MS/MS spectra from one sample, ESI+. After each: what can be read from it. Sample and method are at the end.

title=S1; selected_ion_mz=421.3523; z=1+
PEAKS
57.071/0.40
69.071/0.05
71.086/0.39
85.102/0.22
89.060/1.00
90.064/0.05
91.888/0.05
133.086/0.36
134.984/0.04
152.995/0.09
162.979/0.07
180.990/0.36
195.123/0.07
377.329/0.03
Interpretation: C23H49O6+; most likely C23H48O6 as [M+H]+. No structure assigned. Likely class: Organooxygen compounds. Elutes at 6.2 min.
Ranked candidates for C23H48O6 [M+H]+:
48% 2-[2-[2-[2-(2-tridecoxyethoxy)ethoxy]ethoxy]ethoxy]ethanol, CCCCCCCCCCCCCOCCOCCOCCOCCOCCO
52% not listed
Fragment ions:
57.071: C4H9+
69.071: C5H9+
71.086: C5H11+
85.102: C6H13+
195.123: C8H19O5+

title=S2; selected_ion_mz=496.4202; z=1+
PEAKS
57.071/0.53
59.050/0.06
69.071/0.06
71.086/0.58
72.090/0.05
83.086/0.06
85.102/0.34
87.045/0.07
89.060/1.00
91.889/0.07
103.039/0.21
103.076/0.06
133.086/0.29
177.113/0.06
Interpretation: C26H58NO7+; most likely C26H54O7 as [M+NH4]+. No structure assigned. Likely class: Organooxygen compounds. Elutes at 6.2 min.
Ranked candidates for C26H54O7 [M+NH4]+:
48% 3,6,9,12,15,18-Hexaoxadotriacontan-1-ol, CCCCCCCCCCCCCCOCCOCCOCCOCCOCCOCCO
52% not listed
Fragment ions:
57.071: C4H9+
59.050: C3H7O+
69.071: C5H9+
71.086: C5H11+
83.086: C6H11+
85.102: C6H13+
87.045: C4H7O2+
103.039: C4H7O3+
103.076: C5H11O2+

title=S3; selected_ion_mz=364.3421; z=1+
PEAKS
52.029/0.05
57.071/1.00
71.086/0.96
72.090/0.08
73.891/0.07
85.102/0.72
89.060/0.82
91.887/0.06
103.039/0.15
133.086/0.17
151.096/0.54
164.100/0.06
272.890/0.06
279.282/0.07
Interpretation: C20H46NO4+; most likely C20H42O4 as [M+NH4]+. No structure assigned. Likely class: Organooxygen compounds. Elutes at 6.2 min.
Ranked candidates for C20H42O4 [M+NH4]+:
44% 2-[2-(2-tetradecoxyethoxy)ethoxy]ethanol, CCCCCCCCCCCCCCOCCOCCOCCO
56% not listed
Fragment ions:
57.071: C4H9+
71.086: C5H11+
85.102: C6H13+
103.039: C4H7O3+
151.096: C6H15O4+

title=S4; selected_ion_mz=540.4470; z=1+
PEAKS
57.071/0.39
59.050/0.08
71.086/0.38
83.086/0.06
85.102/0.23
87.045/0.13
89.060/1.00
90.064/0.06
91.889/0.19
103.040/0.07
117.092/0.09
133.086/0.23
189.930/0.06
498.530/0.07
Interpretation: C28H62NO8+; most likely C28H58O8 as [M+NH4]+. No structure assigned. Likely class: Organooxygen compounds. Elutes at 6.3 min.
Ranked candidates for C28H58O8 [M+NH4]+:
48% CCCCCCCCCCCCCCOCCOCCOCCOCCOCCOCCOCCO
52% not listed
Fragment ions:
57.071: C4H9+
59.050: C3H7O+
71.086: C5H11+
83.086: C6H11+
85.102: C6H13+
87.045: C4H7O2+
103.040: C4H7O3+
117.092: C6H13O2+

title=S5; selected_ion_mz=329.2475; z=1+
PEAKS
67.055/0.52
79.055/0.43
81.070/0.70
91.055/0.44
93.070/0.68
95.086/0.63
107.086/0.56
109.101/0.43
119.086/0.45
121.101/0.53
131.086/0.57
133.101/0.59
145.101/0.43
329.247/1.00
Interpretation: Composition C22H33O2+; not identified further. Likely class: Fatty Acyls. Elutes at 6.5 min.
Fragment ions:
67.055: C5H7+
79.055: C6H7+
81.070: C6H9+
91.055: C7H7+
93.070: C7H9+
95.086: C7H11+
107.086: C8H11+
109.101: C8H13+
119.086: C9H11+
121.101: C9H13+
131.086: C10H11+
133.101: C10H13+
145.101: C11H13+
329.247: C22H33O2+ (precursor)

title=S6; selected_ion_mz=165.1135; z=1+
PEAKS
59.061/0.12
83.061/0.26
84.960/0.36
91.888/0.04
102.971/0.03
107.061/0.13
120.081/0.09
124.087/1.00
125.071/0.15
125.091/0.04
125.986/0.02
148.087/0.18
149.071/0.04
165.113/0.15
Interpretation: Composition C8H13N4+; not identified further. Elutes at 6.7 min.
Fragment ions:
59.061: C2H7N2+
83.061: C4H7N2+
107.061: C6H7N2+
124.087: C6H10N3+
148.087: C8H10N3+
165.113: C8H13N4+ (precursor)

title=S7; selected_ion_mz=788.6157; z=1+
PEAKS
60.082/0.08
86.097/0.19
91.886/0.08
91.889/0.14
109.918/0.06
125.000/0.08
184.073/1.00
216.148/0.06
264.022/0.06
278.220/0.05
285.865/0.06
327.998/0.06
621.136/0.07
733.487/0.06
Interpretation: phosphatidylcholine; PC 36:1; C44H86NO8P; [M+H]+. Elutes at 6.7 min.
Fragment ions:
60.082: C3H10N+
86.097: C5H12N+
125.000: C2H6O4P+
184.073: C5H15NO4P+

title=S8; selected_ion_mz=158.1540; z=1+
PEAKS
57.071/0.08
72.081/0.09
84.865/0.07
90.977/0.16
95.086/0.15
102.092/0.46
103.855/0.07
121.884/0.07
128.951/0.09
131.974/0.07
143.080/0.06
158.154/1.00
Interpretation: C9H20NO+; most likely C9H19NO as [M+H]+. No structure assigned. Elutes at 6.7 min.
Ranked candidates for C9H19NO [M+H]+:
23% N,N-dibutylformamide, CCCCN(C=O)CCCC
77% not listed
Fragment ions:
57.071: C4H9+
72.081: C4H10N+
95.086: C7H11+
102.092: C5H12NO+
158.154: C9H20NO+ (precursor)

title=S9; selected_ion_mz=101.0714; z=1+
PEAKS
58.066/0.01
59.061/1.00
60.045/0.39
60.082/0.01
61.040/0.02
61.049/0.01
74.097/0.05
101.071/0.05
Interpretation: Composition C4H9N2O+; not identified further. Likely class: Carboxylic acids and derivatives. Elutes at 6.9 min.
Fragment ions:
59.061: C2H7N2+
60.045: C2H6NO+
101.071: C4H9N2O+ (precursor)

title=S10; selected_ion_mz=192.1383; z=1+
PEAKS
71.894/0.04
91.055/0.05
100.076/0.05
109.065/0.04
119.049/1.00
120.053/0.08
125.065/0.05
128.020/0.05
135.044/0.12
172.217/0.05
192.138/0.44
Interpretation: Composition C12H18NO+; not identified further. Likely class: Benzene and substituted derivatives. Elutes at 6.9 min.
Fragment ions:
91.055: C7H7+
100.076: C5H10NO+
109.065: C7H9O+
119.049: C8H7O+
192.138: C12H18NO+ (precursor)

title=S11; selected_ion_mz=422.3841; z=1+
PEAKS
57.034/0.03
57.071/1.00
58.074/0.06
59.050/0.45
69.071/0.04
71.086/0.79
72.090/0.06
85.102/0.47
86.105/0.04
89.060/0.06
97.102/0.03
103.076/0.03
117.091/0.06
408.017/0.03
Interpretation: C23H52NO5+; most likely C23H48O5 as [M+NH4]+. No structure assigned. Likely class: Organooxygen compounds. Elutes at 7.0 min.
Ranked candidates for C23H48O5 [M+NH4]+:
14% CCCCCCCCCCCCOCC(C)OCC(C)OCC(C)OCCO (in silico)
3% CCCCCCCCCCCCOCC(C)OCC(C)OCCOCC(C)O (in silico)
83% not listed
Fragment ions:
57.071: C4H9+
59.050: C3H7O+
71.086: C5H11+
85.102: C6H13+
117.091: C6H13O2+

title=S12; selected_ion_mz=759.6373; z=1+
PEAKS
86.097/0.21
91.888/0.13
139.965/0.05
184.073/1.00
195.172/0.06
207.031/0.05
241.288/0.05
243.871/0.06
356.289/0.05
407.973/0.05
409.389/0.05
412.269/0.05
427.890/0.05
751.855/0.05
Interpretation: Lipid: SM 38:1;O2 (C43H87N2O6P, [M+H]+). Elutes at 7.1 min.
Fragment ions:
86.097: C5H12N+
184.073: C5H15NO4P+

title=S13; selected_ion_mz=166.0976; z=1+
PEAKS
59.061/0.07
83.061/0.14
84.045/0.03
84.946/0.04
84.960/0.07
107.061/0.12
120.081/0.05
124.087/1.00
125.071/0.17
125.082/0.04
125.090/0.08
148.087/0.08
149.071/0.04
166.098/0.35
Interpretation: C8H12N3O+; most likely C8H11N3O as [M+H]+. No structure assigned. Elutes at 7.1 min.
Ranked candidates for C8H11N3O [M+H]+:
9% N-(2,5-dimethylpyrimidin-4-yl)acetamide, CC(=O)Nc1nc(C)ncc1C (in silico)
4% CC(=O)Nc1cnc(C)nc1C (in silico)
4% CC(=O)Nc1nc(C)cnc1C (in silico)
83% not listed
Fragment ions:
59.061: C2H7N2+
83.061: C4H7N2+
107.061: C6H7N2+
124.087: C6H10N3+
125.071: C6H9N2O+
148.087: C8H10N3+
149.071: C8H9N2O+
166.098: C8H12N3O+ (precursor)

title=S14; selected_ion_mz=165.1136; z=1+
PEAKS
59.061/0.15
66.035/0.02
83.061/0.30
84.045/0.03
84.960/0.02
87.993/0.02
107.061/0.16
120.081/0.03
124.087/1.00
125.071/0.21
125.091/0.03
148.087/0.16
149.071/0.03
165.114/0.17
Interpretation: Composition C8H13N4+; not identified further. Elutes at 7.1 min.
Fragment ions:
59.061: C2H7N2+
83.061: C4H7N2+
107.061: C6H7N2+
124.087: C6H10N3+
148.087: C8H10N3+
165.114: C8H13N4+ (precursor)

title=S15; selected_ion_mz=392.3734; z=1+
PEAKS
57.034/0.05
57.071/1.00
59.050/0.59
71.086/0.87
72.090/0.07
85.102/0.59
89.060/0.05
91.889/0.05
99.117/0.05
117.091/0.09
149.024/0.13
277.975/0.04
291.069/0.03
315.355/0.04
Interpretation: C22H50NO4+; most likely C22H46O4 as [M+NH4]+. No structure assigned. Likely class: Organooxygen compounds. Elutes at 7.3 min.
Ranked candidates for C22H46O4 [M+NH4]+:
10% CCCCCCCCCCCCCOCC(C)OCC(C)OCC(C)O (in silico)
90% not listed
Fragment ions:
57.034: C3H5O+
57.071: C4H9+
59.050: C3H7O+
71.086: C5H11+
85.102: C6H13+
99.117: C7H15+
117.091: C6H13O2+

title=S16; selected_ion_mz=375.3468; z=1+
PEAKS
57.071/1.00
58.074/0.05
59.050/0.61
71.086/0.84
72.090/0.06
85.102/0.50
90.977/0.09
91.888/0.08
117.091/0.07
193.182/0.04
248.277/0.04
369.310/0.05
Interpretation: C22H47O4+; most likely C22H46O4 as [M+H]+. No structure assigned. Elutes at 7.3 min.
Ranked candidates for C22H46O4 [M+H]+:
9% 2-[2-[2-(11-methyldodecoxy)propoxy]propoxy]propan-1-ol, CC(C)CCCCCCCCCCOC(C)COC(C)COC(C)CO
7% CCCCCCCCCCCCCOCC(C)OCC(C)OCC(C)O (in silico)
84% not listed
Fragment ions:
57.071: C4H9+
59.050: C3H7O+
71.086: C5H11+
85.102: C6H13+
117.091: C6H13O2+

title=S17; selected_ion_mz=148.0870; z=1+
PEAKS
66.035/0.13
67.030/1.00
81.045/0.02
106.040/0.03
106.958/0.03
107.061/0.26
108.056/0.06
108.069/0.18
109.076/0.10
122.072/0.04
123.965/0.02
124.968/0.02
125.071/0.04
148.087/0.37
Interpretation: Composition C8H10N3+; not identified further. Elutes at 7.5 min.
Ranked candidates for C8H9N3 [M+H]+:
19% 5,7-dimethylimidazo[1,2-a]pyrimidine, Cc1cc(C)n2ccnc2n1
81% not listed
Fragment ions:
66.035: C4H4N+
67.030: C3H3N2+
107.061: C6H7N2+
108.056: C5H6N3+
108.069: C6H8N2+•
109.076: C6H9N2+
148.087: C8H10N3+ (precursor)

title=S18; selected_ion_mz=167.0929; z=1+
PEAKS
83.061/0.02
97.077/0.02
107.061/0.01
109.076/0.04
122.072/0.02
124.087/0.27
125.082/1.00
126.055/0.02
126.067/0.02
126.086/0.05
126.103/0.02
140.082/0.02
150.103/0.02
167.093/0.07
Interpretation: C7H11N4O+; most likely C7H10N4O as [M+H]+. No structure assigned. Likely class: Organonitrogen compounds. Elutes at 7.6 min.
Ranked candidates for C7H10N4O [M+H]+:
6% CC(=O)Nc1nc(C)nc(C)n1 (in silico)
5% CC(=O)Nc1nnc(C)c(C)n1 (in silico)
4% N-[6-(methylamino)pyrimidin-4-yl]acetamide, CNc1cc(NC(C)=O)ncn1
85% not listed
Fragment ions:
109.076: C6H9N2+
124.087: C6H10N3+
125.082: C5H9N4+
167.093: C7H11N4O+ (precursor)

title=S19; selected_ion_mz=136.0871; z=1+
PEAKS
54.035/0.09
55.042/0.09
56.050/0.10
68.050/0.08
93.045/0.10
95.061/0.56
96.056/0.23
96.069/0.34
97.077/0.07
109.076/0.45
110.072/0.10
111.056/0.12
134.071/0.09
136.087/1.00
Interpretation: Composition C7H10N3+; not identified further. Elutes at 7.6 min.
Fragment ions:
54.035: C3H4N+
56.050: C3H6N+
68.050: C4H6N+
93.045: C5H5N2+
95.061: C5H7N2+
96.056: C4H6N3+
97.077: C5H9N2+
109.076: C6H9N2+
110.072: C5H8N3+
136.087: C7H10N3+ (precursor)

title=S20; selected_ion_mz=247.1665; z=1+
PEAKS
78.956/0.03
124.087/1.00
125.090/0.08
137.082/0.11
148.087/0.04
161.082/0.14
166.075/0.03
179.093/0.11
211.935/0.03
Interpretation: Composition C12H19N6+; not identified further. Elutes at 7.6 min.
Fragment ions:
124.087: C6H10N3+
137.082: C6H9N4+
148.087: C8H10N3+
161.082: C8H9N4+

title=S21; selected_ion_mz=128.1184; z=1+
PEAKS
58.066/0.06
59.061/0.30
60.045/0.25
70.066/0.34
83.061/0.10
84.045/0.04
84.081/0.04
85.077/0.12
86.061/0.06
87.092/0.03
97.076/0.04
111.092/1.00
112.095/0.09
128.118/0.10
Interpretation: Composition C6H14N3+; not identified further. Elutes at 7.6 min.
Ranked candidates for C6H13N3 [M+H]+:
10% 2-(2-methyl-4,5-dihydroimidazol-1-yl)ethanamine, CC1=NCCN1CCN
90% not listed
Fragment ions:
58.066: C3H8N+
59.061: C2H7N2+
70.066: C4H8N+
83.061: C4H7N2+
85.077: C4H9N2+
111.092: C6H11N2+
128.118: C6H14N3+ (precursor)

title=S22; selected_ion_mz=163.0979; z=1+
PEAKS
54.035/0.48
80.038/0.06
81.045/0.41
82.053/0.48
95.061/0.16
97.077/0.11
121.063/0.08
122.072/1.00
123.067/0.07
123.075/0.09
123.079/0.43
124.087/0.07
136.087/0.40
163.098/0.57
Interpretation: Composition C8H11N4+; not identified further. Elutes at 7.6 min.
Fragment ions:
54.035: C3H4N+
81.045: C4H5N2+
95.061: C5H7N2+
97.077: C5H9N2+
122.072: C6H8N3+
123.067: C5H7N4+
123.079: C6H9N3+•
124.087: C6H10N3+
136.087: C7H10N3+
163.098: C8H11N4+ (precursor)

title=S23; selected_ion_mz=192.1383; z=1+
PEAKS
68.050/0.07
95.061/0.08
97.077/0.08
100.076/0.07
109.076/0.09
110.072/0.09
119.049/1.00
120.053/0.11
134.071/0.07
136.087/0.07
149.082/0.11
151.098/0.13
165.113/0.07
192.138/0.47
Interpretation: Composition C12H18NO+; not identified further. Likely class: Benzene and substituted derivatives. Elutes at 7.7 min.
Fragment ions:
68.050: C4H6N+
100.076: C5H10NO+
119.049: C8H7O+
192.138: C12H18NO+ (precursor)

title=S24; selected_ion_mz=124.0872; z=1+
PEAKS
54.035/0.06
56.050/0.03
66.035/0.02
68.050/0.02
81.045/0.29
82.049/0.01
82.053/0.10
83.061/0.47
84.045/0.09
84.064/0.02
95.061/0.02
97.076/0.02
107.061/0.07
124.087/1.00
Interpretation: Composition C6H10N3+; not identified further. Elutes at 7.8 min.
Fragment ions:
54.035: C3H4N+
56.050: C3H6N+
66.035: C4H4N+
81.045: C4H5N2+
83.061: C4H7N2+
95.061: C5H7N2+
107.061: C6H7N2+
124.087: C6H10N3+ (precursor)

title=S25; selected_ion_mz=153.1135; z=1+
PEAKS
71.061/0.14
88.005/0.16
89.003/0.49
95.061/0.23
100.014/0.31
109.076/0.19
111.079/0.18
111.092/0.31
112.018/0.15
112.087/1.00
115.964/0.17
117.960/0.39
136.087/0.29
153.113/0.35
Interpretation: Composition C7H13N4+; not identified further. Elutes at 7.8 min.
Fragment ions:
71.061: C3H7N2+
95.061: C5H7N2+
109.076: C6H9N2+
111.092: C6H11N2+
112.087: C5H10N3+
136.087: C7H10N3+
153.113: C7H13N4+ (precursor)

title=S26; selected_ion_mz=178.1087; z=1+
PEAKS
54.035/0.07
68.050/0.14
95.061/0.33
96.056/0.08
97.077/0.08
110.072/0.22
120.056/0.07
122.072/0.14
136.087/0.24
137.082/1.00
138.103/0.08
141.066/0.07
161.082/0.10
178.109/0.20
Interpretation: Composition C8H12N5+; not identified further. Elutes at 7.8 min.
Fragment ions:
54.035: C3H4N+
68.050: C4H6N+
95.061: C5H7N2+
96.056: C4H6N3+
97.077: C5H9N2+
110.072: C5H8N3+
120.056: C6H6N3+
122.072: C6H8N3+
136.087: C7H10N3+
137.082: C6H9N4+
138.103: C7H12N3+
161.082: C8H9N4+
178.109: C8H12N5+ (precursor)

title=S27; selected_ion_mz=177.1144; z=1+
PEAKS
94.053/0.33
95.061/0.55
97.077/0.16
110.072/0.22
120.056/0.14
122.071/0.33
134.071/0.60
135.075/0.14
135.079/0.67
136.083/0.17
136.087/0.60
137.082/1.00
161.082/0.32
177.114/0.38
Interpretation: Composition C9H13N4+; not identified further. Elutes at 7.9 min.
Fragment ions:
94.053: C5H6N2+•
95.061: C5H7N2+
97.077: C5H9N2+
110.072: C5H8N3+
120.056: C6H6N3+
122.071: C6H8N3+
134.071: C7H8N3+
135.079: C7H9N3+•
136.087: C7H10N3+
137.082: C6H9N4+
161.082: C8H9N4+
177.114: C9H13N4+ (precursor)

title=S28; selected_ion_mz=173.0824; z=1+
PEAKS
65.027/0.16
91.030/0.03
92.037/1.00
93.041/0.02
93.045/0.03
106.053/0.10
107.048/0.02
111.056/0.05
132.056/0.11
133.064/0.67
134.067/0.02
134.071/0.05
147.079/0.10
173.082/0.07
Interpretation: Tentative composition C9H9N4+. Possibly formed in the source. Elutes at 8.0 min.
Fragment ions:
65.027: C4H3N+•
92.037: C5H4N2+•
106.053: C6H6N2+•
132.056: C7H6N3+
133.064: C7H7N3+•
134.071: C7H8N3+
147.079: C8H9N3+•
173.082: C9H9N4+ (precursor)

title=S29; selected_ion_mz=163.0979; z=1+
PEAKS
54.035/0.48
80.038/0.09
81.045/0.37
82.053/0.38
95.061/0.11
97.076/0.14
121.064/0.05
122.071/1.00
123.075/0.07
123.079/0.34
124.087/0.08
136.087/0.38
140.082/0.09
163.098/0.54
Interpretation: Composition C8H11N4+; not identified further. Elutes at 8.0 min.
Fragment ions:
54.035: C3H4N+
81.045: C4H5N2+
95.061: C5H7N2+
97.076: C5H9N2+
122.071: C6H8N3+
123.079: C6H9N3+•
124.087: C6H10N3+
136.087: C7H10N3+
163.098: C8H11N4+ (precursor)

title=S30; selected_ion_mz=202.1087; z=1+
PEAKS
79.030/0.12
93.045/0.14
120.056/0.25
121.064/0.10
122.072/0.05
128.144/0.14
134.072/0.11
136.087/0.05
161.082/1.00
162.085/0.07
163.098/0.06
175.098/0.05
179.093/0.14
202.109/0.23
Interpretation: Composition C10H12N5+; not identified further. Elutes at 8.1 min.
Fragment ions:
79.030: C4H3N2+
93.045: C5H5N2+
120.056: C6H6N3+
121.064: C6H7N3+•
122.072: C6H8N3+
134.072: C7H8N3+
136.087: C7H10N3+
161.082: C8H9N4+
163.098: C8H11N4+
175.098: C9H11N4+
202.109: C10H12N5+ (precursor)

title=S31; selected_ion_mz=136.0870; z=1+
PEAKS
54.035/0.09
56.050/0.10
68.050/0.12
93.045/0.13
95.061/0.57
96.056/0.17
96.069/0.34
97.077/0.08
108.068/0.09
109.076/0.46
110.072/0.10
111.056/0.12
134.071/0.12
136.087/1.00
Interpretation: Composition C7H10N3+; not identified further. Elutes at 8.1 min.
Fragment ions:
54.035: C3H4N+
56.050: C3H6N+
68.050: C4H6N+
93.045: C5H5N2+
95.061: C5H7N2+
96.056: C4H6N3+
97.077: C5H9N2+
108.068: C6H8N2+•
109.076: C6H9N2+
110.072: C5H8N3+
136.087: C7H10N3+ (precursor)

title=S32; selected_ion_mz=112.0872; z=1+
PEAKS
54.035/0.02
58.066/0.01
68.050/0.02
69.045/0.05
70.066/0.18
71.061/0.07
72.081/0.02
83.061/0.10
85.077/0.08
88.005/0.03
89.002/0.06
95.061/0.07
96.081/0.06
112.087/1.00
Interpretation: Composition C5H10N3+; not identified further. Elutes at 8.1 min.
Fragment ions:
54.035: C3H4N+
58.066: C3H8N+
68.050: C4H6N+
69.045: C3H5N2+
70.066: C4H8N+
71.061: C3H7N2+
72.081: C4H10N+
83.061: C4H7N2+
85.077: C4H9N2+
95.061: C5H7N2+
112.087: C5H10N3+ (precursor)

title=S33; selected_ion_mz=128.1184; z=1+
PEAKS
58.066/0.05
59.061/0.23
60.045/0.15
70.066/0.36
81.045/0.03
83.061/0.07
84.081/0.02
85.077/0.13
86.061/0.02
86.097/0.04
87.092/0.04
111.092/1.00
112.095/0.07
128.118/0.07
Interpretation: Composition C6H14N3+; not identified further. Elutes at 8.2 min.
Ranked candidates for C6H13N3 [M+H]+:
10% 2-(2-methyl-4,5-dihydroimidazol-1-yl)ethanamine, CC1=NCCN1CCN
90% not listed
Fragment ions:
58.066: C3H8N+
59.061: C2H7N2+
70.066: C4H8N+
83.061: C4H7N2+
85.077: C4H9N2+
86.097: C5H12N+
111.092: C6H11N2+
128.118: C6H14N3+ (precursor)

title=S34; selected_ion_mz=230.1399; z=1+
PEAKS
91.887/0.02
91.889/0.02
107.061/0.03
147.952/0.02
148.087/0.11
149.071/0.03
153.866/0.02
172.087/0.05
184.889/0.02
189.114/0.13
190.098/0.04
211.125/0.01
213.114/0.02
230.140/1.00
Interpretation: Composition C12H16N5+; not identified further. Elutes at 8.2 min.
Fragment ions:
107.061: C6H7N2+
148.087: C8H10N3+
172.087: C10H10N3+
189.114: C10H13N4+
213.114: C12H13N4+
230.140: C12H16N5+ (precursor)

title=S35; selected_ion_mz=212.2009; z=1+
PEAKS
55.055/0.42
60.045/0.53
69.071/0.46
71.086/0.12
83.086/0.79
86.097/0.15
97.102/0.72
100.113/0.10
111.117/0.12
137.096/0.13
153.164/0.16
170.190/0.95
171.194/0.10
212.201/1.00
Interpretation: Composition C13H26NO+; not identified further. Elutes at 8.2 min.
Fragment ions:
55.055: C4H7+
60.045: C2H6NO+
69.071: C5H9+
71.086: C5H11+
83.086: C6H11+
86.097: C5H12N+
97.102: C7H13+
100.113: C6H14N+
111.117: C8H15+
153.164: C11H21+
170.190: C11H24N+
212.201: C13H26NO+ (precursor)

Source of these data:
Organism or sample type: Homo sapiens
MS platform: Q Exactive
Study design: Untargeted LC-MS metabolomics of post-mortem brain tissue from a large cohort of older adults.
Sample metadata: material: brain tissue
Title: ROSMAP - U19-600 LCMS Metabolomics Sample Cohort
